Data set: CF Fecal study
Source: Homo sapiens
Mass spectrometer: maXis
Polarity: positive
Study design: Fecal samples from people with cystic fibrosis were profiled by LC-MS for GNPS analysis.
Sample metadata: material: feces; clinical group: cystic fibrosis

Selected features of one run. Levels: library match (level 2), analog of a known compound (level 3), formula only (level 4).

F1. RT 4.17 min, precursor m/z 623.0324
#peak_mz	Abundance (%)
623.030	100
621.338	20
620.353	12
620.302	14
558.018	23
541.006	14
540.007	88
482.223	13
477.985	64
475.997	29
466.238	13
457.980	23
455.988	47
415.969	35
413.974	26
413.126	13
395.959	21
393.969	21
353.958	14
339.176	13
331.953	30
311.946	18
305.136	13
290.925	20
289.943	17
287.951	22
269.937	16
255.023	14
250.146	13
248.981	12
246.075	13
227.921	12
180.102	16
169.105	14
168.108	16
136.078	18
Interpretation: No confident match or formula.

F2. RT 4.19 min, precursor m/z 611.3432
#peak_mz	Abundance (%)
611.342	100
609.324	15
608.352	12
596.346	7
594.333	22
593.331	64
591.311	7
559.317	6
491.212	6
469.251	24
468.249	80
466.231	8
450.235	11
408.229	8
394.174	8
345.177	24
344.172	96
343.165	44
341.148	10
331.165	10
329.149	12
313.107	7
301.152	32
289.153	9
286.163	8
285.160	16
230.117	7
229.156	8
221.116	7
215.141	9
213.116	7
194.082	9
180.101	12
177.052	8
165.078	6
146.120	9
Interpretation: C33H47N4O7+; most likely C33H46N4O7 as [M+H]+. No structure assigned. Likely class: Tetrapyrroles and derivatives. Estimated probability 0.92.
Peaks:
m/z 611.342 C33H47N4O7+ precursor
m/z 593.331 C33H45N4O6+ (loss of H2O)
m/z 468.249 C26H34N3O5+
m/z 466.231 C26H32N3O5+
m/z 450.235 C23H34N2O7+•
m/z 408.229 C24H30N3O3+
m/z 343.165 C19H23N2O4+
m/z 341.148 C19H21N2O4+
m/z 331.165 C18H23N2O4+
m/z 329.149 C18H21N2O4+
m/z 301.152 C14H23NO6+•
m/z 289.153 C16H21N2O3+
m/z 285.160 C17H21N2O2+
m/z 230.117 C14H16NO2+
m/z 229.156 C11H21N2O3+
m/z 221.116 C13H17O3+
m/z 194.082 C10H12NO3+
m/z 165.078 C7H9N4O+

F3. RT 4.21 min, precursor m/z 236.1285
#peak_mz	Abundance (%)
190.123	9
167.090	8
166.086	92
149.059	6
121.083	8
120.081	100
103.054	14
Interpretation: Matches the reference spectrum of Phe-C4:0. Formula C13H17NO3, ion [M+H]+, structure CCCC(=O)NC(Cc1ccccc1)C(=O)O.
Peaks:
m/z 190.123 C12H16NO+ (loss of CH2O2)
m/z 166.086 C9H12NO2+ from *NC(Cc1ccccc1)C(=O)O
m/z 149.059 C9H9O2+ from *C(Cc1ccccc1)C(=O)O
m/z 120.081 C8H10N+ phenylalanine immonium
m/z 103.054 C8H7+

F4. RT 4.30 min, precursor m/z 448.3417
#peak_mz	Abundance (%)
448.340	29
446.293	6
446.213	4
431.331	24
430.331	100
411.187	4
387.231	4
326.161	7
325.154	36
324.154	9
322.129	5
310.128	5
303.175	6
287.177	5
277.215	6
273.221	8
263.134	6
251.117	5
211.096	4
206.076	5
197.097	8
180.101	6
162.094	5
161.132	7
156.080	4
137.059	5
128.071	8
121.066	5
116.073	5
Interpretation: The ion is C27H46NO4+. Likely class: Steroids and steroid derivatives. Estimated probability 0.97.
Peaks:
m/z 448.340 C27H46NO4+ precursor
m/z 430.331 C27H44NO3+ (loss of H2O)
m/z 277.215 C18H29O2+
m/z 273.221 C19H29O+
m/z 211.096 C11H15O4+
m/z 161.132 C12H17+
m/z 156.080 C11H10N+
m/z 137.059 C8H9O2+
m/z 128.071 C6H10NO2+

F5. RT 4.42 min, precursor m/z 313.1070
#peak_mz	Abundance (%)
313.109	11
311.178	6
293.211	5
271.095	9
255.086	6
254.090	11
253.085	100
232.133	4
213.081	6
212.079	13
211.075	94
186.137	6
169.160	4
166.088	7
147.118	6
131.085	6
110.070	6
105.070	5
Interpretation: The ion is C18H17O5+. Estimated probability 0.98.
Peaks:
m/z 313.109 C18H17O5+ precursor
m/z 271.095 C16H15O4+ (loss of C2H2O)
m/z 253.085 C16H13O3+ (loss of C2H4O2)
m/z 211.075 C14H11O2+
m/z 131.085 C10H11+
m/z 105.070 C8H9+

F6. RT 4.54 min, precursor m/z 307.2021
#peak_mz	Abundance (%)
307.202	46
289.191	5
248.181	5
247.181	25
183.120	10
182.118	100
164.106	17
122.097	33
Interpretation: Best ion formula, uncertain: C17H27N2O3+. Estimated probability 0.51.
Peaks:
m/z 307.202 C17H27N2O3+ precursor
m/z 289.191 C17H25N2O2+ (loss of H2O)
m/z 247.181 C15H23N2O+ (loss of C2H4O2)
m/z 182.118 C10H16NO2+
m/z 164.106 C10H14NO+
m/z 122.097 C8H12N+

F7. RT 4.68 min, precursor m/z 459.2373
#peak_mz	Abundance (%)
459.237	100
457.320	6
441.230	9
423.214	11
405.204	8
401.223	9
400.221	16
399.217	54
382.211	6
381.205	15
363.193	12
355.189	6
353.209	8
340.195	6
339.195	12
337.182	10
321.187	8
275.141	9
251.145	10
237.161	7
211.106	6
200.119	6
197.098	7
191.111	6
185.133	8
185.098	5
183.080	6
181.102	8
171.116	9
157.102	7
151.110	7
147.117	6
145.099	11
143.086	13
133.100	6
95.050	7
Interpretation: The ion is C26H35O7+. Estimated probability 0.95.
Peaks:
m/z 459.237 C26H35O7+ precursor
m/z 423.214 C26H31O5+ (loss of 2 H2O)
m/z 405.204 C26H29O4+ (loss of 3 H2O)
m/z 399.217 C24H31O5+ (loss of C2H4O2)
m/z 381.205 C24H29O4+ (loss of C2H6O3)
m/z 363.193 C24H27O3+ (loss of C2H8O4)
m/z 355.189 C22H27O4+
m/z 353.209 C23H29O3+
m/z 339.195 C22H27O3+
m/z 200.119 C14H16O+•
m/z 185.133 C14H17+
m/z 183.080 C13H11O+
m/z 181.102 C14H13+
m/z 171.116 C13H15+
m/z 157.102 C12H13+
m/z 147.117 C11H15+
m/z 143.086 C11H11+
m/z 133.100 C10H13+

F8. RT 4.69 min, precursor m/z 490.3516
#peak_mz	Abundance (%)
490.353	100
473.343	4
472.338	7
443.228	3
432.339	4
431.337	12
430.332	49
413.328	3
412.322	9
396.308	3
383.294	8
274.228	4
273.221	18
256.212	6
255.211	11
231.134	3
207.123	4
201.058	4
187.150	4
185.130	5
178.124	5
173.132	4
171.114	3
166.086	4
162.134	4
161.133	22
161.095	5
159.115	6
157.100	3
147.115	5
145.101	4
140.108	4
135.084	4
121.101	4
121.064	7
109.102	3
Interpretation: C29H48NO5+; most likely C29H47NO5 as [M+H]+. No structure assigned. Likely class: Steroids and steroid derivatives. Estimated probability 0.90.
Ranked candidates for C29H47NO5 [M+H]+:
0.15 CC(=O)OC1CC(CO)CNC12OC1CC3C4CCC5CC(O)CCC5(C)C4CCC3(C)C1C2C (in silico)
0.03 CC(=O)OC1CCC2(C)C(CCC3C2CCC2(C)C3CC3OC4(NCC(CO)CC4O)C(C)C32)C1 (in silico)
0.82 other
Peaks:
m/z 490.353 C29H48NO5+ precursor
m/z 430.332 C27H44NO3+ (loss of C2H4O2)
m/z 412.322 C27H42NO2+ (loss of C2H6O3)
m/z 383.294 C26H39O2+
m/z 273.221 C19H29O+
m/z 255.211 C19H27+
m/z 207.123 C9H19O5+
m/z 173.132 C13H17+
m/z 166.086 C9H12NO2+
m/z 161.133 C12H17+
m/z 161.095 C11H13O+
m/z 145.101 C11H13+
m/z 121.101 C9H13+
m/z 121.064 C8H9O+
m/z 109.102 C8H13+

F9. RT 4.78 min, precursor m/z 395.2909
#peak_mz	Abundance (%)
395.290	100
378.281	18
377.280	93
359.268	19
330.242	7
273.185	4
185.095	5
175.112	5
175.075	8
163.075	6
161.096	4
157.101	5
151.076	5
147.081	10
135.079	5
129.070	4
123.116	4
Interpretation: Best ion formula, uncertain: C22H39N2O4+. Another ion of the same compound would help confirm this. Estimated probability 0.72.
Peaks:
m/z 395.290 C22H39N2O4+ precursor
m/z 377.280 C22H37N2O3+ (loss of H2O)
m/z 359.268 C22H35N2O2+ (loss of 2 H2O)
m/z 330.242 C21H32NO2+ (loss of CH7NO2)
m/z 185.095 C13H13O+
m/z 175.112 C12H15O+
m/z 175.075 C11H11O2+
m/z 163.075 C10H11O2+
m/z 161.096 C11H13O+
m/z 157.101 C12H13+
m/z 151.076 C9H11O2+
m/z 147.081 C10H11O+
m/z 135.079 C9H11O+
m/z 129.070 C10H9+
m/z 123.116 C9H15+

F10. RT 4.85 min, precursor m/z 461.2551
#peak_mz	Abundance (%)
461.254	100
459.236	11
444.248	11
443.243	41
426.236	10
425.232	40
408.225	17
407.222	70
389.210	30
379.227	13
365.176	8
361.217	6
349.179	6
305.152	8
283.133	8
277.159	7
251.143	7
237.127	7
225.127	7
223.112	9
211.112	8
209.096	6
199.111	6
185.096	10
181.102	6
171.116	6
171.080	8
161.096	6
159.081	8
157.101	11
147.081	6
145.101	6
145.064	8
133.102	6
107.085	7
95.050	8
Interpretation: C26H37O7+; most likely C26H36O7 as [M+H]+. No structure assigned. Estimated probability 0.94.
Peaks:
m/z 461.254 C26H37O7+ precursor
m/z 443.243 C26H35O6+ (loss of H2O)
m/z 425.232 C26H33O5+ (loss of 2 H2O)
m/z 407.222 C26H31O4+ (loss of 3 H2O)
m/z 389.210 C26H29O3+ (loss of H8O4)
m/z 379.227 C25H31O3+ (loss of CH6O4)
m/z 365.176 C23H25O4+ (loss of C3H12O3)
m/z 361.217 C25H29O2+
m/z 349.179 C23H25O3+
m/z 283.133 C18H19O3+
m/z 251.143 C18H19O+
m/z 237.127 C17H17O+
m/z 225.127 C16H17O+
m/z 223.112 C16H15O+
m/z 211.112 C15H15O+
m/z 209.096 C15H13O+
m/z 199.111 C14H15O+
m/z 185.096 C13H13O+
m/z 181.102 C14H13+
m/z 171.116 C13H15+
m/z 171.080 C12H11O+
m/z 161.096 C11H13O+
m/z 159.081 C11H11O+
m/z 157.101 C12H13+
m/z 147.081 C10H11O+
m/z 145.101 C11H13+
m/z 145.064 C10H9O+
m/z 133.102 C10H13+
m/z 107.085 C8H11+
m/z 95.050 C6H7O+

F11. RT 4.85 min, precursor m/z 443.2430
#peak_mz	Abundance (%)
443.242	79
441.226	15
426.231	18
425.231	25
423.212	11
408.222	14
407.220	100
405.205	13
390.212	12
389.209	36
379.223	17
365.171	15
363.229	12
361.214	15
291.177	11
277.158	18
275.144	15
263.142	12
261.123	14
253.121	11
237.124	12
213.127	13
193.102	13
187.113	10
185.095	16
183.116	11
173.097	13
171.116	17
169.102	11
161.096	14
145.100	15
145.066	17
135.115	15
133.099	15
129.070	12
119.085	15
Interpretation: The ion is C26H35O6+. Estimated probability 0.98.
Peaks:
m/z 443.242 C26H35O6+ precursor
m/z 425.231 C26H33O5+ (loss of H2O)
m/z 407.220 C26H31O4+ (loss of 2 H2O)
m/z 389.209 C26H29O3+ (loss of 3 H2O)
m/z 363.229 C25H31O2+ (loss of CH4O4)
m/z 361.214 C25H29O2+ (loss of CH6O4)
m/z 277.158 C20H21O+
m/z 263.142 C19H19O+
m/z 253.121 C17H17O2+
m/z 213.127 C15H17O+
m/z 193.102 C15H13+
m/z 183.116 C14H15+
m/z 173.097 C12H13O+
m/z 161.096 C11H13O+
m/z 145.100 C11H13+
m/z 145.066 C10H9O+
m/z 129.070 C10H9+
m/z 119.085 C9H11+

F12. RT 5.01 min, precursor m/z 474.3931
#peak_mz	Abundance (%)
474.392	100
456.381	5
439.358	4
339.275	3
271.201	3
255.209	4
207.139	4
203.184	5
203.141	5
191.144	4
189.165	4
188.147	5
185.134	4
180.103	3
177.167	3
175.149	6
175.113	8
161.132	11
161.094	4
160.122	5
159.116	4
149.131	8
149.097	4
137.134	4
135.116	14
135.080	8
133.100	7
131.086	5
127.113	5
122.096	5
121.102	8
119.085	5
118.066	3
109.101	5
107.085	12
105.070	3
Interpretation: Best ion formula, uncertain: C30H52NO3+. Estimated probability 0.79.
Peaks:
m/z 474.392 C30H52NO3+ precursor
m/z 456.381 C30H50NO2+ (loss of H2O)
m/z 439.358 C30H47O2+ (loss of H2O + NH3)
m/z 207.139 C13H19O2+
m/z 175.149 C13H19+
m/z 175.113 C12H15O+
m/z 161.132 C12H17+
m/z 159.116 C12H15+
m/z 149.097 C10H13O+
m/z 135.116 C10H15+
m/z 135.080 C9H11O+
m/z 133.100 C10H13+
m/z 131.086 C10H11+
m/z 122.096 C8H12N+
m/z 121.102 C9H13+
m/z 119.085 C9H11+
m/z 118.066 C8H8N+
m/z 109.101 C8H13+
m/z 107.085 C8H11+
m/z 105.070 C8H9+

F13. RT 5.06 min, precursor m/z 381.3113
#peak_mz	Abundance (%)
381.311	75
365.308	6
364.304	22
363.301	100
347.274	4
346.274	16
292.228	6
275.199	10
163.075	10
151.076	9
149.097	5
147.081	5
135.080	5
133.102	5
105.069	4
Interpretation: Best ion formula, uncertain: C22H41N2O3+. Estimated probability 0.55.
Peaks:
m/z 381.311 C22H41N2O3+ precursor
m/z 363.301 C22H39N2O2+ (loss of H2O)
m/z 346.274 C22H36NO2+ (loss of H2O + NH3)
m/z 292.228 C18H30NO2+ (loss of C4H11NO)
m/z 163.075 C10H11O2+
m/z 151.076 C9H11O2+
m/z 149.097 C10H13O+
m/z 135.080 C9H11O+
m/z 133.102 C10H13+
m/z 105.069 C8H9+

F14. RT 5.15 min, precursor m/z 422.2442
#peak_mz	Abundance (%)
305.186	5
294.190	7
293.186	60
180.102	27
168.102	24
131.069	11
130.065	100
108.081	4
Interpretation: C25H32N3O3+; most likely C25H31N3O3 as [M+H]+. No structure assigned. Estimated probability 0.90.
Peaks:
m/z 305.186 C17H25N2O3+
m/z 293.186 C16H25N2O3+
m/z 180.102 C10H14NO2+
m/z 168.102 C9H14NO2+
m/z 130.065 C9H8N+
m/z 108.081 C7H10N+

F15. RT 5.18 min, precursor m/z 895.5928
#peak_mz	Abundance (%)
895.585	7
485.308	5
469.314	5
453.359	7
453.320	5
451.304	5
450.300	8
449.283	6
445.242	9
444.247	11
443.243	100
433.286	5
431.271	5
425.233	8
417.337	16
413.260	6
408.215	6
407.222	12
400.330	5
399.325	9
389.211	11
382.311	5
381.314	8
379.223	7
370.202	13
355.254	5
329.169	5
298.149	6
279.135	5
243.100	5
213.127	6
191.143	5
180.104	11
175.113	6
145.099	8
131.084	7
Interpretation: No annotation.

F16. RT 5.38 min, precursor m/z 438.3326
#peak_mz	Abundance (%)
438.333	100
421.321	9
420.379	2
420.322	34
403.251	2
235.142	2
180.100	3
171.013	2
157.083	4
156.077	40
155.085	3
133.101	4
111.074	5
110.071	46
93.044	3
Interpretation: C24H44N3O4+; most likely C24H43N3O4 as [M+H]+. No structure assigned. Estimated probability 0.97.
Peaks:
m/z 438.333 C24H44N3O4+ precursor
m/z 420.322 C24H42N3O3+ (loss of H2O)
m/z 156.077 C6H10N3O2+
m/z 155.085 C12H11+
m/z 133.101 C10H13+
m/z 110.071 C5H8N3+
m/z 93.044 C5H5N2+

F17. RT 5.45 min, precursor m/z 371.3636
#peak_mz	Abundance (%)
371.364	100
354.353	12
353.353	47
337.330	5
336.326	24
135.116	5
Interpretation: C22H47N2O2+; most likely C22H46N2O2 as [M+H]+. No structure assigned. Likely class: Fatty Acyls. Estimated probability 0.93.
Ranked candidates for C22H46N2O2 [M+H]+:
0.12 CCCCCCC(O)CCCCCCCCCCC(=O)NCCCCN (in silico)
0.04 CCCCCCCCC(O)CCCCCCCCC(=O)NCCCCN (in silico)
0.03 CCCCCCCCCC(O)CCCCCCCC(=O)NCCCCN (in silico)
0.81 other
Peaks:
m/z 371.364 C22H47N2O2+ precursor
m/z 353.353 C22H45N2O+ (loss of H2O)
m/z 336.326 C22H42NO+ (loss of H2O + NH3)
m/z 135.116 C10H15+

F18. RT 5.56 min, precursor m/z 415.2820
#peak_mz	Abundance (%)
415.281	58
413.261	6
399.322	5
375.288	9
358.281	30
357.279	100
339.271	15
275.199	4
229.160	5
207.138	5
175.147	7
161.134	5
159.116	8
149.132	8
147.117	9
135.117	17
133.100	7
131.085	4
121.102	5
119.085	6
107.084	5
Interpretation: The ion is C24H40NaO4+. Likely class: Steroids and steroid derivatives. Estimated probability 1.00.
Peaks:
m/z 415.281 C24H40NaO4+ precursor
m/z 357.279 C24H37O2+ (loss of H3NaO2)
m/z 207.138 C13H19O2+
m/z 175.147 C13H19+
m/z 159.116 C12H15+
m/z 149.132 C11H17+
m/z 147.117 C11H15+
m/z 135.117 C10H15+
m/z 133.100 C10H13+
m/z 131.085 C10H11+
m/z 121.102 C9H13+
m/z 119.085 C9H11+
